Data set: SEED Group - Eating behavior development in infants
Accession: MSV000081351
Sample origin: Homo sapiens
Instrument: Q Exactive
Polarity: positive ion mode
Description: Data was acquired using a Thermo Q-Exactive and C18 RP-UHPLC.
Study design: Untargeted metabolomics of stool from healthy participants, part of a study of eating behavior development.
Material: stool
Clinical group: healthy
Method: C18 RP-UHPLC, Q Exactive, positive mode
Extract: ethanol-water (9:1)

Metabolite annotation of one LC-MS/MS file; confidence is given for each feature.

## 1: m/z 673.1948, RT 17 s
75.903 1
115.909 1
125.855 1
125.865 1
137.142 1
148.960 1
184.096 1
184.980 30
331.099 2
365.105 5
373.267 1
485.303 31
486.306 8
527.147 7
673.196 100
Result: Unassigned.

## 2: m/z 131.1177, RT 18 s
69.070 4
72.045 12 (C3H6NO+ (loss of C3H9N))
72.081 47 (C4H10N+ (loss of C2H5NO))
86.096 39 (C5H12N+ (loss of CH3NO))
114.091 100 (C6H12NO+ (loss of NH3))
115.095 4
131.118 11 (C6H15N2O+ precursor)
Result: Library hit: N-acetylputrescine; C6H14N2O; [M+H]+; O=C(C)NCCCCN. Compound class: Carboximidic acids and derivatives.

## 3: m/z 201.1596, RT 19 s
70.065 8 (C4H8N+)
72.045 10 (C3H6NO+)
72.081 14 (C4H10N+)
100.076 3
112.076 4
114.091 100 (C6H12NO+ (loss of C4H9NO))
142.086 6 (C7H12NO2+ (loss of C3H9N))
142.123 12 (C8H16NO+ (loss of C2H5NO))
183.149 7 (C10H19N2O+ (loss of H2O))
201.160 64 (C10H21N2O2+ precursor)
Result: C10H21N2O2+; most likely C10H20N2O2 as [M+H]+. No structure assigned. Confidence 0.93.
